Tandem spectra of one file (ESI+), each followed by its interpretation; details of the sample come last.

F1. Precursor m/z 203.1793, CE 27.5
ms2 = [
    (147.1168,100,"C11H15+ (C4H8 lost)"),
    (203.1794,86,"C15H23+ precursor"),
    (105.0702,73,"C8H9+ (C7H14 lost)"),
    (81.0705,62,"C6H9+"),
    (119.0857,61,"C9H11+ (C6H12 lost)"),
    (133.1012,46,"C10H13+ (C5H10 lost)"),
    (95.0860,44,"C7H11+"),
    (69.0706,41,"C5H9+"),
    (109.1015,37,"C8H13+ (C7H10 lost)"),
    (161.1325,28,"C12H17+ (C3H6 lost)"),
    (107.0858,25,"C8H11+ (C7H12 lost)"),
    (121.1013,24,"C9H13+ (C6H10 lost)"),
    (93.0704,22,"C7H9+"),
    (83.0862,20,"C6H11+")
]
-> Ion formula C15H23+; adduct and structure open.

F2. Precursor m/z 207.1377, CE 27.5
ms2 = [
    (151.0753,100,"C9H11O2+ (C4H8 lost)"),
    (207.1378,46,"C13H19O2+ precursor"),
    (107.0858,43,"C8H11+"),
    (189.0909,40),
    (149.0960,37,"C10H13O+ (C3H6O lost)"),
    (147.1167,34,"C11H15+ (C2H4O2 lost)"),
    (105.0702,32,"C8H9+"),
    (123.0805,31,"C8H11O+ (C5H8O lost)"),
    (119.0857,28,"C9H11+ (C4H8O2 lost)"),
    (129.0699,28,"C10H9+ (C3H10O2 lost)"),
    (109.0650,28,"C7H9O+ (C6H10O lost)"),
    (91.0548,24,"C7H7+"),
    (121.1013,24,"C9H13+ (C4H6O2 lost)"),
    (81.0705,22,"C6H9+")
]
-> Ion formula C13H19O2+; adduct and structure open.

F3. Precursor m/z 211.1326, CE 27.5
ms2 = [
    (81.0341,100,"C5H5O+"),
    (170.0573,90),
    (155.0337,61),
    (83.0497,47,"C5H7O+"),
    (91.0547,45,"C7H7+"),
    (55.0550,40,"C4H7+"),
    (95.0496,39,"C6H7O+"),
    (81.0705,38,"C6H9+"),
    (193.1222,34,"C12H17O2+ (H2O lost)"),
    (67.0550,32,"C5H7+"),
    (83.0861,31,"C6H11+"),
    (79.0549,31,"C6H7+"),
    (105.0702,23,"C8H9+"),
    (119.0857,19,"C9H11+ (C3H8O3 lost)")
]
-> Ion formula C12H19O3+; adduct and structure open.
Structure candidates for C12H18O3 [M+H]+, most likely first: 0.13 2-furan-octanoic acid, O=C(O)CCCCCCCc1ccco1; 0.87 other

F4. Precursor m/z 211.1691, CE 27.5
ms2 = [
    (109.1015,100,"C8H13+"),
    (135.1169,59,"C10H15+ (C3H8O2 lost)"),
    (95.0860,49,"C7H11+"),
    (67.0550,36,"C5H7+"),
    (81.0705,34,"C6H9+"),
    (107.0859,29,"C8H11+"),
    (119.0857,27),
    (133.1012,21,"C10H13+ (C3H10O2 lost)"),
    (137.0960,21,"C9H13O+ (C4H10O lost)"),
    (69.0706,19,"C5H9+"),
    (175.1481,19,"C13H19+ (2 H2O lost)"),
    (123.0807,18,"C8H11O+ (C5H12O lost)"),
    (83.0497,18,"C5H7O+"),
    (55.0551,18,"C4H7+")
]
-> Ion formula C13H23O2+; adduct and structure open.

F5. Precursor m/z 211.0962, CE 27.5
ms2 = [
    (196.0729,100,"C10H12O4+•"),
    (163.0389,50,"C9H7O3+ (C2H8O lost)"),
    (181.0494,50,"C9H9O4+ (C2H6 lost)"),
    (211.0958,48,"C11H15O4+ precursor"),
    (147.0439,39,"C9H7O2+ (C2H8O2 lost)"),
    (137.0596,35,"C8H9O2+ (C3H6O2 lost)"),
    (119.0493,32,"C8H7O+ (C3H8O3 lost)"),
    (91.0547,31,"C7H7+"),
    (165.0909,30,"C10H13O2+ (CH2O2 lost)"),
    (170.0573,28,"C8H10O4+•"),
    (183.0651,27,"C9H11O4+ (C2H4 lost)"),
    (155.0338,19,"C7H7O4+ (C4H8 lost)"),
    (123.0441,19,"C7H7O2+ (C4H8O2 lost)"),
    (153.0546,18,"C8H9O3+ (C3H6O lost)")
]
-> C11H15O4+; most likely C11H14O4 as [M+H]+. No structure assigned.

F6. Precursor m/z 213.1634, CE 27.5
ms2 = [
    (213.1636,100,"C16H21+ precursor"),
    (105.0702,55,"C8H9+"),
    (157.1012,54,"C12H13+ (C4H8 lost)"),
    (143.0855,50,"C11H11+ (C5H10 lost)"),
    (119.0857,48,"C9H11+ (C7H10 lost)"),
    (171.1168,47,"C13H15+ (C3H6 lost)"),
    (142.0776,17,"C11H10+•"),
    (156.0932,15,"C12H12+•"),
    (128.0619,9,"C10H8+•"),
    (121.1013,9,"C9H13+ (C7H8 lost)"),
    (93.0703,8,"C7H9+"),
    (91.0547,8,"C7H7+"),
    (129.0701,8,"C10H9+ (C6H12 lost)"),
    (107.0859,7,"C8H11+")
]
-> Ion formula C16H21+; adduct and structure open.

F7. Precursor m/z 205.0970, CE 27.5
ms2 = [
    (159.0916,100,"C10H11N2+ (CH2O2 lost)"),
    (132.0807,27,"C9H10N+ (C2H3NO2 lost)"),
    (149.0233,17),
    (119.0731,13,"C8H9N+•"),
    (115.0544,8,"C9H7+ (C2H6N2O2 lost)"),
    (142.0650,8,"C10H8N+ (CH5NO2 lost)"),
    (205.0970,7,"C11H13N2O2+ precursor"),
    (105.0703,4),
    (117.0575,4),
    (121.0284,3),
    (57.0707,2),
    (97.0290,2),
    (118.0654,2)
]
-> C11H13N2O2+; most likely C11H12N2O2 as [M+H]+. No structure assigned. Class: Carboxylic acids and derivatives.
Structure candidates for C11H12N2O2 [M+H]+, most likely first: 0.24 2-amino-3-[4-(cyanomethyl)phenyl]propanoic acid, N#CCc1ccc(CC(N)C(=O)O)cc1; 0.07 3-(7aH-indol-3-yl)-2-aminopropanoic acid, NC(CC1=C2C=CC=CC2N=C1)C(=O)O; 0.03 N#CCNC(Cc1ccccc1)C(=O)O (in silico); 0.66 other

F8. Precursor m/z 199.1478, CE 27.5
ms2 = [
    (199.1480,100,"C15H19+ precursor"),
    (157.1011,66,"C12H13+ (C3H6 lost)"),
    (143.0854,37,"C11H11+ (C4H8 lost)"),
    (142.0776,27,"C11H10+•"),
    (171.1167,23,"C13H15+ (C2H4 lost)"),
    (119.0856,22,"C9H11+ (C6H8 lost)"),
    (184.1246,19,"C14H16+•"),
    (105.0702,18,"C8H9+ (C7H10 lost)"),
    (169.1011,17,"C13H13+ (C2H6 lost)"),
    (156.0932,16,"C12H12+•"),
    (93.0703,11,"C7H9+"),
    (129.0699,10,"C10H9+ (C5H10 lost)"),
    (170.1089,10,"C13H14+•"),
    (91.0547,8,"C7H7+")
]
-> Ion formula C15H19+; adduct and structure open.

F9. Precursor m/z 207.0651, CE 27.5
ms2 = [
    (119.0492,100,"C8H7O+ (C3H4O3 lost)"),
    (91.0546,98,"C7H7+ benzyl/tropylium"),
    (175.0388,98,"C10H7O3+ (CH4O lost)"),
    (147.0438,81,"C9H7O2+ coumaroyl acylium"),
    (207.0649,55,"C11H11O4+ precursor"),
    (192.0414,35,"C10H8O4+•"),
    (149.0231,14,"C8H5O3+ (C3H6O lost)"),
    (118.0414,11,"C8H6O+•"),
    (65.0393,10,"C5H5+"),
    (164.0467,9),
    (179.0701,9,"C10H11O3+ (CO lost)"),
    (132.0206,8),
    (157.0396,8),
    (89.0390,6,"C7H5+")
]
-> Putatively Sinapic acid (C11H12O5, [M+H-H2O]+): COc1cc(C=CC(=O)O)cc(OC)c1O.

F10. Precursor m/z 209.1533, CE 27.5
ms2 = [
    (109.0650,100,"C7H9O+"),
    (135.0804,22,"C9H11O+ (C4H10O lost)"),
    (191.1428,17,"C13H19O+ (H2O lost)"),
    (123.0806,11,"C8H11O+ (C5H10O lost)"),
    (109.1014,10,"C8H13+"),
    (95.0859,10,"C7H11+"),
    (81.0704,9,"C6H9+"),
    (107.0859,7,"C8H11+"),
    (209.1533,7,"C13H21O2+ precursor"),
    (93.0703,7,"C7H9+"),
    (79.0548,6,"C6H7+"),
    (173.1324,5,"C13H17+ (2 H2O lost)"),
    (131.0855,5,"C10H11+ (C3H10O2 lost)"),
    (57.0706,5,"C4H9+")
]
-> Ion formula C13H21O2+; adduct and structure open.

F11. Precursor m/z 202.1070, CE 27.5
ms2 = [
    (158.1174,100,"C8H16NO2+ (CO2 lost)"),
    (156.1017,97,"C8H14NO2+ (CH2O2 lost)"),
    (84.0813,66,"C5H10N+"),
    (74.0243,61,"C2H4NO2+"),
    (138.0912,58,"C8H12NO+ (CH2O2 + H2O lost)"),
    (184.0964,45,"C9H14NO3+ (H2O lost)"),
    (98.0604,43,"C5H8NO+"),
    (87.0445,36,"C4H7O2+"),
    (95.0859,33,"C7H11+"),
    (96.0448,33,"C5H6NO+"),
    (140.1068,31,"C8H14NO+ (CH2O3 lost)"),
    (82.0293,30,"C4H4NO+"),
    (72.0814,30,"C4H10N+"),
    (174.1123,26,"C8H16NO3+ (CO lost)")
]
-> Ion formula C9H16NO4+; adduct and structure open.

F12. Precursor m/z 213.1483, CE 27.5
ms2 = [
    (97.0652,100,"C6H9O+"),
    (213.1482,94,"C12H21O3+ precursor"),
    (55.0550,77,"C4H7+"),
    (71.0498,69,"C4H7O+"),
    (97.1015,66,"C7H13+"),
    (83.0861,50,"C6H11+"),
    (195.1378,44,"C12H19O2+ (H2O lost)"),
    (125.0961,41,"C8H13O+ (C4H8O2 lost)"),
    (81.0704,31,"C6H9+"),
    (67.0549,28,"C5H7+"),
    (107.0858,24,"C8H11+"),
    (93.0703,20,"C7H9+"),
    (79.0548,19,"C6H7+"),
    (69.0706,18,"C5H9+")
]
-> Ion formula C12H21O3+; adduct and structure open.

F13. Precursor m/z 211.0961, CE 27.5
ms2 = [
    (170.0572,100,"C8H10O4+•"),
    (57.0343,84,"C3H5O+"),
    (155.0337,68,"C7H7O4+ (C4H8 lost)"),
    (91.0547,21,"C7H7+"),
    (196.0726,20,"C10H12O4+•"),
    (109.0287,19,"C6H5O2+"),
    (211.0958,17,"C11H15O4+ precursor"),
    (119.0493,15,"C8H7O+ (C3H8O3 lost)"),
    (147.0437,12,"C9H7O2+ (C2H8O2 lost)"),
    (81.0340,11,"C5H5O+"),
    (137.0599,9,"C8H9O2+ (C3H6O2 lost)"),
    (95.0495,9,"C6H7O+"),
    (163.0390,8,"C9H7O3+ (C2H8O lost)"),
    (151.0753,8,"C9H11O2+ (C2H4O2 lost)")
]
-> C11H15O4+; most likely C11H14O4 as [M+H]+. No structure assigned.

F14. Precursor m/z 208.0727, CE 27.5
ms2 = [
    (208.0731,100,"C11H12O4+ precursor"),
    (193.0495,69,"C10H9O4+ (CH3 lost)"),
    (163.0389,64,"C9H7O3+ (C2H5O lost)"),
    (135.0440,32,"C8H7O2+ (C3H5O2 lost)"),
    (177.0546,20,"C10H9O3+ (CH3O lost)"),
    (147.0440,19,"C9H7O2+ (C2H5O2 lost)"),
    (165.0546,18,"C9H9O3+ (C2H3O lost)"),
    (107.0495,16,"C7H7O+"),
    (91.0547,14,"C7H7+"),
    (79.0549,13,"C6H7+"),
    (149.0597,11,"C9H9O2+ (C2H3O2 lost)"),
    (121.0650,10,"C8H9O+ (C3H3O3 lost)"),
    (119.0492,9,"C8H7O+ (C3H5O3 lost)"),
    (137.0596,9)
]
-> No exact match. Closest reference: Dillapiole, C=CCc1cc2c(c(OC)c1OC)OCO2 ([M]+ 222.0887), shifted by -14.0157 (-CH2). That gives C11H12O4+. Likely change: one CH2 fewer (demethylated form or lower homolog). The formula is firmer than the structure.

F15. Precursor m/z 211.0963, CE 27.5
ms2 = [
    (170.0572,100,"C8H10O4+•"),
    (155.0337,76,"C7H7O4+ (C4H8 lost)"),
    (109.0286,20,"C6H5O2+"),
    (91.0547,17,"C7H7+"),
    (119.0493,15,"C8H7O+ (C3H8O3 lost)"),
    (81.0341,12,"C5H5O+"),
    (147.0439,11,"C9H7O2+ (C2H8O2 lost)"),
    (196.0727,10,"C10H12O4+•"),
    (151.0753,8,"C9H11O2+ (C2H4O2 lost)"),
    (179.0700,6,"C10H11O3+ (CH4O lost)"),
    (211.0958,6,"C11H15O4+ precursor"),
    (163.0388,6),
    (95.0496,5,"C6H7O+"),
    (67.0550,5)
]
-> Level 3: related to the [M+H]+ ion of 4-Allyl-2,6-dimethoxyphenol, C=CCc1cc(OC)c(O)c(OC)c1, with +O (+15.9949 Da). That gives C11H14O4 ([M+H]+). The formula is firmer than the structure.

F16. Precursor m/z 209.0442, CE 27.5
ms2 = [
    (209.0443,100,"C10H9O5+ precursor"),
    (95.0496,16,"C6H7O+"),
    (109.0651,13,"C7H9O+ (C3O4 lost)"),
    (166.0260,13,"C8H6O4+•"),
    (136.0154,10,"C7H4O3+•"),
    (65.0393,9,"C5H5+"),
    (198.0156,6),
    (67.0549,6),
    (107.0857,6),
    (93.0703,5,"C7H9+"),
    (81.0705,5),
    (135.0804,5),
    (55.0187,4,"C3H3O+"),
    (95.0859,4)
]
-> Ion formula C10H9O5+; adduct and structure open.

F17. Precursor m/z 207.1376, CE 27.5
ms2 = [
    (149.0959,100,"C10H13O+ (C3H6O lost)"),
    (207.1377,97,"C13H19O2+ precursor"),
    (151.0751,93,"C9H11O2+ (C4H8 lost)"),
    (107.0858,90,"C8H11+"),
    (189.1272,59,"C13H17O+ (H2O lost)"),
    (105.0701,58,"C8H9+"),
    (123.0804,56,"C8H11O+ (C5H8O lost)"),
    (147.1166,53,"C11H15+ (C2H4O2 lost)"),
    (119.0857,51,"C9H11+ (C4H8O2 lost)"),
    (91.0547,41,"C7H7+"),
    (95.0495,40,"C6H7O+"),
    (121.1012,38,"C9H13+ (C4H6O2 lost)"),
    (109.0651,36,"C7H9O+ (C6H10O lost)"),
    (131.0854,33,"C10H11+ (C3H8O2 lost)")
]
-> Ion formula C13H19O2+; adduct and structure open.

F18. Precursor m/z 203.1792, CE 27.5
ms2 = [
    (109.1014,100,"C8H13+ (C7H10 lost)"),
    (203.1792,88,"C15H23+ precursor"),
    (147.1166,79,"C11H15+ (C4H8 lost)"),
    (95.0859,71,"C7H11+"),
    (105.0701,60,"C8H9+ (C7H14 lost)"),
    (119.0856,56,"C9H11+ (C6H12 lost)"),
    (81.0704,45,"C6H9+"),
    (67.0549,42,"C5H7+"),
    (133.1010,39,"C10H13+ (C5H10 lost)"),
    (107.0857,28,"C8H11+ (C7H12 lost)"),
    (161.1323,23,"C12H17+ (C3H6 lost)"),
    (69.0706,20,"C5H9+"),
    (121.1013,20,"C9H13+ (C6H10 lost)"),
    (93.0703,16,"C7H9+")
]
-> Ion formula C15H23+; adduct and structure open.

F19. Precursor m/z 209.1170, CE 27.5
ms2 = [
    (149.0959,100,"C10H13O+ (C2H4O2 lost)"),
    (131.0854,82,"C10H11+ (C2H6O3 lost)"),
    (209.1170,64,"C12H17O3+ precursor"),
    (191.1064,54,"C12H15O2+ (H2O lost)"),
    (79.0548,47,"C6H7+"),
    (107.0858,46,"C8H11+"),
    (145.1011,41,"C11H13+ (CH2O2 + H2O lost)"),
    (93.0703,36,"C7H9+"),
    (163.1117,35,"C11H15O+ (CH2O2 lost)"),
    (91.0546,31,"C7H7+"),
    (121.1012,30,"C9H13+ (C3H4O3 lost)"),
    (107.0494,30,"C7H7O+"),
    (105.0702,27,"C8H9+"),
    (121.0648,25,"C8H9O+ (C4H8O2 lost)")
]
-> Ion formula C12H17O3+; adduct and structure open.

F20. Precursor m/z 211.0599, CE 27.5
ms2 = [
    (125.0598,100,"C7H9O2+ (C3H2O3 lost)"),
    (153.0545,44,"C8H9O3+ (C2H2O2 lost)"),
    (211.0597,30,"C10H11O5+ precursor"),
    (95.0496,26,"C6H7O+"),
    (110.0365,21,"C6H6O2+•"),
    (183.0650,19,"C9H11O4+ (CO lost)"),
    (111.0443,15,"C6H7O2+"),
    (65.0393,12,"C5H5+"),
    (196.1245,11),
    (133.1012,11),
    (123.0442,11,"C7H7O2+ (C3H4O3 lost)"),
    (168.0417,9),
    (140.0467,7),
    (105.0702,7,"C8H9+")
]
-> Ion formula C10H11O5+; adduct and structure open.

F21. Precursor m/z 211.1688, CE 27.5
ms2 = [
    (109.1013,100,"C8H13+"),
    (135.1166,65,"C10H15+ (C3H8O2 lost)"),
    (95.0859,47,"C7H11+"),
    (67.0549,33,"C5H7+"),
    (81.0704,32,"C6H9+"),
    (107.0857,29,"C8H11+"),
    (119.0855,24),
    (137.0958,21,"C9H13O+ (C4H10O lost)"),
    (133.1010,20,"C10H13+ (C3H10O2 lost)"),
    (69.0705,20,"C5H9+"),
    (55.0550,19,"C4H7+"),
    (175.1479,19,"C13H19+ (2 H2O lost)"),
    (93.0702,16,"C7H9+"),
    (83.0496,16,"C5H7O+")
]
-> Ion formula C13H23O2+; adduct and structure open.

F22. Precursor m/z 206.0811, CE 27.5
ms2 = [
    (120.0809,100,"C8H10N+ (C3H2O3 lost)"),
    (118.0653,39,"C8H8N+ (C3H4O3 lost)"),
    (146.0599,16,"C9H8NO+ (C2H4O2 lost)"),
    (103.0546,14,"C8H7+"),
    (188.0705,11,"C11H10NO2+ (H2O lost)"),
    (206.0811,9,"C11H12NO3+ precursor"),
    (144.0444,9,"C9H6NO+ (C2H6O2 lost)"),
    (91.0547,6,"C7H7+"),
    (93.0704,5,"C7H9+"),
    (160.0751,4),
    (150.0266,3),
    (158.0600,2),
    (81.0341,2),
    (98.9756,2)
]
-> Ion formula C11H12NO3+; adduct and structure open.

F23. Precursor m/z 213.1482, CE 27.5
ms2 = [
    (81.0705,100,"C6H9+"),
    (67.0550,72,"C5H7+"),
    (93.0704,65,"C7H9+"),
    (79.0549,46,"C6H7+"),
    (157.1013,45),
    (107.0858,39,"C8H11+"),
    (69.0706,34,"C5H9+"),
    (95.0859,33,"C7H11+"),
    (149.1326,32,"C11H17+ (CH2O2 + H2O lost)"),
    (171.1166,30),
    (117.0700,29,"C9H9+ (C3H12O3 lost)"),
    (145.1011,28,"C11H13+ (CH8O3 lost)"),
    (91.0547,27,"C7H7+"),
    (55.0551,26,"C4H7+")
]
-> Ion formula C12H21O3+; adduct and structure open.
Structure candidates for C12H22O4 [M+H-H2O]+, most likely first: 0.13 Dodecanedioic acid, O=C(O)CCCCCCCCCCC(=O)O; 0.87 other

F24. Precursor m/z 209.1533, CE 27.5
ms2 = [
    (109.0650,100,"C7H9O+"),
    (135.0803,23,"C9H11O+ (C4H10O lost)"),
    (191.1427,16,"C13H19O+ (H2O lost)"),
    (209.1528,15,"C13H21O2+ precursor"),
    (107.0858,9,"C8H11+"),
    (123.0805,9,"C8H11O+ (C5H10O lost)"),
    (95.0494,8,"C6H7O+"),
    (81.0704,8,"C6H9+"),
    (109.1014,8,"C8H13+"),
    (93.0703,7,"C7H9+"),
    (95.0860,7,"C7H11+"),
    (131.0854,6,"C10H11+ (C3H10O2 lost)"),
    (91.0547,6,"C7H7+"),
    (79.0547,6,"C6H7+")
]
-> Ion formula C13H21O2+; adduct and structure open.

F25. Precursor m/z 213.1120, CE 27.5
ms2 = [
    (119.0856,100,"C9H11+ (C2H6O4 lost)"),
    (177.0909,58,"C11H13O2+ (2 H2O lost)"),
    (107.0858,56,"C8H11+"),
    (149.0959,44,"C10H13O+ (CH2O2 + H2O lost)"),
    (131.0854,36,"C10H11+ (CH6O4 lost)"),
    (195.1013,36,"C11H15O3+ (H2O lost)"),
    (105.0701,36,"C8H9+"),
    (121.1013,35,"C9H13+ (C2H4O4 lost)"),
    (93.0703,32,"C7H9+"),
    (91.0547,30,"C7H7+"),
    (213.1112,29,"C11H17O4+ precursor"),
    (165.0912,21,"C10H13O2+ (CH4O2 lost)"),
    (147.0801,18,"C10H11O+ (CH6O3 lost)"),
    (167.1064,16,"C10H15O2+ (CH2O2 lost)")
]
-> C11H17O4+; most likely C11H16O4 as [M+H]+. No structure assigned.

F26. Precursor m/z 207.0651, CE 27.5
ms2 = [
    (91.0547,100,"C7H7+"),
    (119.0493,84,"C8H7O+ (C3H4O3 lost)"),
    (147.0439,69,"C9H7O2+ (C2H4O2 lost)"),
    (175.0389,69,"C10H7O3+ (CH4O lost)"),
    (207.0651,49,"C11H11O4+ precursor"),
    (192.0417,31,"C10H8O4+•"),
    (119.0857,13,"C9H11+ (C2O4 lost)"),
    (105.0702,13,"C8H9+"),
    (149.0233,12,"C8H5O3+ (C3H6O lost)"),
    (118.0416,10,"C8H6O+•"),
    (65.0394,10,"C5H5+"),
    (85.0289,10,"C4H5O2+"),
    (149.0959,9),
    (189.1272,9)
]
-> Ion formula C11H11O4+; adduct and structure open. Class: Cinnamic acids and derivatives.

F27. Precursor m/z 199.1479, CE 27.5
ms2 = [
    (199.1481,100,"C15H19+ precursor"),
    (157.1012,76,"C12H13+ (C3H6 lost)"),
    (143.0855,47,"C11H11+ (C4H8 lost)"),
    (105.0702,32,"C8H9+ (C7H10 lost)"),
    (119.0857,31,"C9H11+ (C6H8 lost)"),
    (142.0777,29,"C11H10+•"),
    (171.1168,26,"C13H15+ (C2H4 lost)"),
    (93.0703,25,"C7H9+"),
    (91.0547,22,"C7H7+"),
    (129.0700,16,"C10H9+ (C5H10 lost)"),
    (156.0933,15,"C12H12+•"),
    (107.0859,15,"C8H11+ (C7H8 lost)"),
    (169.1012,14,"C13H13+ (C2H6 lost)"),
    (128.0620,13,"C10H8+•")
]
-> Ion formula C15H19+; adduct and structure open.

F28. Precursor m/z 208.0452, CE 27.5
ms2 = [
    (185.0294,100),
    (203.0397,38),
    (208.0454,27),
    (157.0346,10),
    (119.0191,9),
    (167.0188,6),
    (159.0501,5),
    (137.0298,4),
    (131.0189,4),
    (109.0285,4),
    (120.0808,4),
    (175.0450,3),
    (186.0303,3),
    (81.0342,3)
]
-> Not annotated.

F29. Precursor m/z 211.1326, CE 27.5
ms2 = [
    (81.0341,100,"C5H5O+"),
    (83.0497,50,"C5H7O+"),
    (55.0550,41,"C4H7+"),
    (81.0704,40,"C6H9+"),
    (91.0547,36,"C7H7+"),
    (95.0496,36,"C6H7O+"),
    (79.0549,32,"C6H7+"),
    (193.1223,32,"C12H17O2+ (H2O lost)"),
    (67.0550,31,"C5H7+"),
    (83.0861,29,"C6H11+"),
    (105.0702,26,"C8H9+"),
    (119.0857,20,"C9H11+ (C3H8O3 lost)"),
    (93.0703,18,"C7H9+"),
    (147.1167,17,"C11H15+ (CH2O2 + H2O lost)")
]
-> Ion formula C12H19O3+; adduct and structure open.
Structure candidates for C12H18O3 [M+H]+, most likely first: 0.47 2-furan-octanoic acid, O=C(O)CCCCCCCc1ccco1; 0.53 other

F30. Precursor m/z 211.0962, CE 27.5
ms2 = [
    (170.0572,100,"C8H10O4+•"),
    (155.0337,75,"C7H7O4+ (C4H8 lost)"),
    (91.0547,18,"C7H7+"),
    (109.0286,17,"C6H5O2+"),
    (119.0493,16,"C8H7O+ (C3H8O3 lost)"),
    (81.0341,15,"C5H5O+"),
    (147.0439,11,"C9H7O2+ (C2H8O2 lost)"),
    (196.0726,11,"C10H12O4+•"),
    (151.0753,8,"C9H11O2+ (C2H4O2 lost)"),
    (81.0705,7),
    (211.0959,7,"C11H15O4+ precursor"),
    (95.0496,6,"C6H7O+"),
    (67.0550,6),
    (79.0548,6,"C6H7+")
]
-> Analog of 4-Allyl-2,6-dimethoxyphenol (C=CCc1cc(OC)c(O)c(OC)c1); mass difference +15.9949, +O. So [M+H]+ of C11H14O4. The scaffold is a hypothesis.

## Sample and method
Source given for the study: Oenanthe javanica
Mass spectrometer: Q Exactive
Dataset: Reference metabolome of Oenanthe javanica, several tissues, redundant spectra removed
